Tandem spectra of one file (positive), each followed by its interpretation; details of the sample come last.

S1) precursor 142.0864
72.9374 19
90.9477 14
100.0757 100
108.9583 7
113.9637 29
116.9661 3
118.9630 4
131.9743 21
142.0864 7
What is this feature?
Composition C7H12NO2+; not identified further. Confidence 1.00. Retention 7.2 min.
Candidates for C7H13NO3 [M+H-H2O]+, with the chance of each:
  C2:0 N-Acyl 5-aminovaleric acid, CC(=O)NCCCCC(=O)O, p=0.37
  not listed, p=0.63
Peak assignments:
  100.0757 C5H10NO+
  142.0864 precursor

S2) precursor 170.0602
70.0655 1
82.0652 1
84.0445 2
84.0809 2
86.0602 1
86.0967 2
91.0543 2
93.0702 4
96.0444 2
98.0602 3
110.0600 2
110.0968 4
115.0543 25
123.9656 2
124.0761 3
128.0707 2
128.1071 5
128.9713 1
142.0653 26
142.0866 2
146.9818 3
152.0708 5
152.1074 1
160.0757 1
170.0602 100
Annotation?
Composition C11H8NO+; not identified further. Confidence 1.00. Retention 7.6 min.
Peak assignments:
  115.0543 C9H7+
  142.0653 C10H8N+
  170.0602 precursor

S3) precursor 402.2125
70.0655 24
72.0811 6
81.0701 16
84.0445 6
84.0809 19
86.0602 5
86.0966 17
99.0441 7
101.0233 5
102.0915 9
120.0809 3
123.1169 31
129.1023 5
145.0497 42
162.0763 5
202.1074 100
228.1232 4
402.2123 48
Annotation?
C19H32NO8+; most likely C19H31NO8 as [M+H]+. No structure assigned. Confidence 0.94. Retention 7.7 min.
Candidates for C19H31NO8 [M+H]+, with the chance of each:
  CC1(C)CC(OC(=O)CCC(=O)O)CC(C)(C)N1CCOC(=O)CCC(=O)O (in silico), p=0.22
  not listed, p=0.78
Peak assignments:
  70.0655 C4H8N+
  72.0811 C4H10N+
  81.0701 C6H9+
  84.0445 C4H6NO+
  84.0809 C5H10N+
  86.0602 C4H8NO+
  86.0966 C5H12N+
  99.0441 C5H7O2+
  101.0233 C4H5O3+
  102.0915 C5H12NO+
  123.1169 C9H15+
  145.0497 C6H9O4+
  162.0763 C6H12NO4+
  202.1074 C9H16NO4+
  402.2123 precursor

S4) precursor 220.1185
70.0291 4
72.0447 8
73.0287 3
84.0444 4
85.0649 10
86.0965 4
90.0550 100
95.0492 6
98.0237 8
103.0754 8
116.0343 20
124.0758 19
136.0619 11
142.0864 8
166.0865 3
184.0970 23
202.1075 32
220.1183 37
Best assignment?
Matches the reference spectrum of pantothenic acid. Formula C9H17NO5, ion [M+H]+, structure CC(C)(CO)C(O)C(=O)NCCC(=O)O. Retention 7.3 min.
Peak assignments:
  70.0291 C3H4NO+
  72.0447 C3H6NO+
  73.0287 C3H5O2+
  85.0649 C5H9O+
  86.0965 C5H12N+
  90.0550 C3H8NO2+
  95.0492 C6H7O+
  98.0237 C4H4NO2+
  103.0754 C5H11O2+
  116.0343 C4H6NO3+
  124.0758 C7H10NO+
  142.0864 C7H12NO2+
  166.0865 C9H12NO2+
  184.0970 C9H14NO3+
  202.1075 C9H16NO4+
  220.1183 precursor

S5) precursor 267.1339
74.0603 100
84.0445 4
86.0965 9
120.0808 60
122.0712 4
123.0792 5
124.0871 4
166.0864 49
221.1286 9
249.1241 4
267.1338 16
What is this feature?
[M+H]+ of H-Thr-Phe-OH (C13H18N2O4); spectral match. CC(O)C(N)C(=O)NC(Cc1ccccc1)C(=O)O. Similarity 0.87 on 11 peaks. Retention 7.2 min.
Peak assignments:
  74.0603 C3H8NO+
  84.0445 C4H6NO+
  86.0965 C5H12N+
  120.0808 C8H10N+ phenylalanine immonium
  166.0864 C9H12NO2+
  221.1286 C12H17N2O2+
  249.1241 C13H17N2O3+
  267.1338 precursor

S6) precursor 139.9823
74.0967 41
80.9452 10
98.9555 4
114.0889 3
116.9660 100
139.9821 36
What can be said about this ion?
Unknown. Retention 6.6 min.

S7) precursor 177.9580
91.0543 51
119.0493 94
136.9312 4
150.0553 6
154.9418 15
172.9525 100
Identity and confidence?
Not annotated. Retention 7.8 min.

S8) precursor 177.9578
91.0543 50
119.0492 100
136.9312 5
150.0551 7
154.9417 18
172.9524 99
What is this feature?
Unassigned. Retention 7.6 min.

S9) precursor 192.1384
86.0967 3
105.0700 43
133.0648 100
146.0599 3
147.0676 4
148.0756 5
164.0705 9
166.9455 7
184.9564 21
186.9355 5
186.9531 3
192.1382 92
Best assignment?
Composition C12H18NO+; not identified further. Confidence 1.00. Retention 7.4 min.
Candidates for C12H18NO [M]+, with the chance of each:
  (4-acetylphenyl)methyl-trimethylazanium, CC(=O)c1ccc(C[N+](C)(C)C)cc1, p=0.45
  not listed, p=0.55
Peak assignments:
  105.0700 C8H9+
  133.0648 C9H9O+
  148.0756 C9H10NO+
  192.1382 precursor

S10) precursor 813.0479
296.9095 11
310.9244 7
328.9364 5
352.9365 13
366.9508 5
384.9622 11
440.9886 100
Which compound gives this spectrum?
Not annotated. Retention 6.8 min.

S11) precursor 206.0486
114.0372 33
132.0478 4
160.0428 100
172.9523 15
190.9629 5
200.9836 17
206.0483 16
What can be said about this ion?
C7H12NO4S+; most likely C7H11NO4S as [M+H]+. No structure assigned. Class: Carboxylic acids and derivatives. Confidence 0.99. Retention 7.8 min.
Candidates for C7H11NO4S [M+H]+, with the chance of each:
  1,4-thiazepane-3,5-dicarboxylic acid, O=C(O)C1CCSCC(C(=O)O)N1, p=0.08
  CC1(C(=O)O)NC(C(=O)O)CCS1 (in silico), p=0.04
  CC1SCC(C(=O)O)NC1C(=O)O (in silico), p=0.03
  not listed, p=0.85
Peak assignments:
  114.0372 C5H8NS+
  160.0428 C6H10NO2S+
  206.0483 precursor

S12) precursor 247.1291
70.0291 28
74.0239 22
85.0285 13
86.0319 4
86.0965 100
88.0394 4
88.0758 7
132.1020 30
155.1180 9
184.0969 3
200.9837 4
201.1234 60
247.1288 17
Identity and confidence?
C10H19N2O5+; most likely C10H18N2O5 as [M+H]+. No structure assigned. Confidence 0.99. Retention 7.6 min.
Candidates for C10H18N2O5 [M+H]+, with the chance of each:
  beta-Aspartylleucine, CC(C)CC(NC(=O)CC(N)C(=O)O)C(=O)O, p=0.43
  Asp-Ile, CCC(C)C(NC(=O)C(N)CC(=O)O)C(=O)O, p=0.03
  not listed, p=0.54
Peak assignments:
  70.0291 C3H4NO+
  74.0239 C2H4NO2+
  85.0285 C4H5O2+
  86.0965 C5H12N+
  88.0758 C4H10NO+
  132.1020 C6H14NO2+
  155.1180 C8H15N2O+
  201.1234 C9H17N2O3+
  247.1288 precursor

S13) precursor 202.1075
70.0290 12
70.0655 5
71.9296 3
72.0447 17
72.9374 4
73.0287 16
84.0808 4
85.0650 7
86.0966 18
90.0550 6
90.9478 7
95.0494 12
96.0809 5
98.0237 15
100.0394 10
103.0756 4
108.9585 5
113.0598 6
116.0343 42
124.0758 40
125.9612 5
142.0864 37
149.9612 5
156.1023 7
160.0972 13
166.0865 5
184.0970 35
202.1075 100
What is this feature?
Composition C9H16NO4+; not identified further. Class: Organooxygen compounds. Confidence 1.00. Retention 7.4 min.
Peak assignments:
  70.0290 C3H4NO+
  70.0655 C4H8N+
  72.0447 C3H6NO+
  73.0287 C3H5O2+
  84.0808 C5H10N+
  85.0650 C5H9O+
  86.0966 C5H12N+
  90.0550 C3H8NO2+
  95.0494 C6H7O+
  96.0809 C6H10N+
  98.0237 C4H4NO2+
  100.0394 C4H6NO2+
  103.0756 C5H11O2+
  113.0598 C6H9O2+
  116.0343 C4H6NO3+
  124.0758 C7H10NO+
  142.0864 C7H12NO2+
  156.1023 C8H14NO2+
  160.0972 C7H14NO3+
  166.0865 C9H12NO2+
  184.0970 C9H14NO3+
  202.1075 precursor

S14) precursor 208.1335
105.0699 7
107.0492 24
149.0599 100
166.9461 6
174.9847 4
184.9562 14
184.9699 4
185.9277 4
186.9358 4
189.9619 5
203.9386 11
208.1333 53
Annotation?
Composition C12H18NO2+; not identified further. Confidence 0.99. Retention 7.3 min.
Candidates, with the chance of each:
  C[N+](C)(C)Cc1ccc(CC(=O)O)cc1 as [M]+ (in silico), p=0.10
  Phenylalanine betaine, C[N+](C)(C)C(Cc1ccccc1)C(=O)[O-] as [M]+, p=0.05
  not listed, p=0.85
Peak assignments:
  105.0699 C8H9+
  107.0492 C7H7O+
  149.0599 C9H9O2+
  208.1333 precursor

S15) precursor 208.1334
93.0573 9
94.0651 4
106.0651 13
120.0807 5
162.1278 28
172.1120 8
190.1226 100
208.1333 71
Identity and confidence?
Composition C12H18NO2+; not identified further. Confidence 1.00. Retention 7.7 min.
Peak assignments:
  106.0651 C7H8N+
  120.0807 C8H10N+
  162.1278 C11H16N+
  172.1120 C12H14N+
  190.1226 C12H16NO+
  208.1333 precursor

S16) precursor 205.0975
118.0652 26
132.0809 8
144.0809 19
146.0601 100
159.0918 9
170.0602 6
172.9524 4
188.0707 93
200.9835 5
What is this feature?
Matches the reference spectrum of Tryptophan. Formula C11H12N2O2, ion [M+H]+, structure NC(Cc1c[nH]c2ccccc12)C(=O)O. Could also be O=C(O)CNCc1c[nH]c2ccccc12. Retention 7.7 min.
Peak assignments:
  118.0652 C8H8N+
  132.0809 C9H10N+
  144.0809 C10H10N+
  146.0601 C9H8NO+
  159.0918 C10H11N2+
  170.0602 C11H8NO+
  188.0707 C11H10NO2+

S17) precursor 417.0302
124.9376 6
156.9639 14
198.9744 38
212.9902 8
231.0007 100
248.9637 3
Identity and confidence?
Not annotated. Retention 6.7 min.

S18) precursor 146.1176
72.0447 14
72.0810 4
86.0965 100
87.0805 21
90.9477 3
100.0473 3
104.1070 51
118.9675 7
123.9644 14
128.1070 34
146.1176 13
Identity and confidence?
Composition C7H16NO2+; not identified further. Confidence 1.00. Retention 7.3 min.
Peak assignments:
  72.0447 C3H6NO+
  72.0810 C4H10N+
  86.0965 C5H12N+
  87.0805 C5H11O+
  104.1070 C5H14NO+
  128.1070 C7H14NO+
  146.1176 precursor

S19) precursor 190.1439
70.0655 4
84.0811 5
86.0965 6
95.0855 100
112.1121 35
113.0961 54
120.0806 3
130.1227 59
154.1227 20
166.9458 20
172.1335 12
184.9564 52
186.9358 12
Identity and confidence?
Composition C9H20NO3+; not identified further. Confidence 0.99. Retention 7.5 min.
Peak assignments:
  84.0811 C5H10N+
  86.0965 C5H12N+
  95.0855 C7H11+
  112.1121 C7H14N+
  113.0961 C7H13O+
  130.1227 C7H16NO+
  154.1227 C9H16NO+
  172.1335 C9H18NO2+

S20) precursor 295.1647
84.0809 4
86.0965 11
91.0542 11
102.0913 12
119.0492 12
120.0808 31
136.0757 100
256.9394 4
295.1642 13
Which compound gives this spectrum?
[M+H]+ of C15H22N2O4. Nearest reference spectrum H-Tyr-Leu-OH, CC(C)CC(NC(=O)C(N)Cc1ccc(O)cc1)C(=O)O; the fit is partial, so an isomer is as likely. Retention 7.7 min.
Peak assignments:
  84.0809 C5H10N+
  86.0965 C5H12N+
  91.0542 C7H7+
  119.0492 C8H7O+
  120.0808 C8H10N+
  136.0757 C8H10NO+
  295.1642 precursor

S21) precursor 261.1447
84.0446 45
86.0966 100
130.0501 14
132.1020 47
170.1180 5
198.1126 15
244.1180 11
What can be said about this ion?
[M+H]+ of gamma-Glutamylleucine (C11H20N2O5); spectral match. CC(C)CC(NC(=O)CCC(N)C(=O)O)C(=O)O Isomers are not excluded. Retention 7.8 min.
Peak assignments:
  84.0446 C4H6NO+
  86.0966 C5H12N+
  130.0501 C5H8NO3+
  132.1020 C6H14NO2+
  170.1180 C9H16NO2+
  198.1126 C10H16NO3+
  244.1180 C11H18NO5+

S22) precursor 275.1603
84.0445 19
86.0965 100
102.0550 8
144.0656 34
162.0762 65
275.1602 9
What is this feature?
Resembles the [M+H]+ spectrum of Leu-Glu (CC(C)CC(N)C(=O)NC(CCC(=O)O)C(=O)O, m/z 261.1445); the precursor differs by +CH2. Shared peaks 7, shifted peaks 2. Formula C12H22N2O5, [M+H]+. Probably one more CH2 (methylated form or homolog); the site is not known. The link is tentative. Retention 7.5 min.
Peak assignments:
  84.0445 C4H6NO+
  86.0965 C5H12N+
  102.0550 C4H8NO2+
  144.0656 C6H10NO3+
  162.0762 C6H12NO4+
  275.1602 precursor

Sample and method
Organism: Ampelomyces
Acquired on: Q Exactive
Sample metadata: time: 24 h; method: Scherzo column, positive ESI, Q Exactive; material: fungal Mycelia; extract: methanol-water (1:1)
Title: Tomato Endophyte Positive Mode
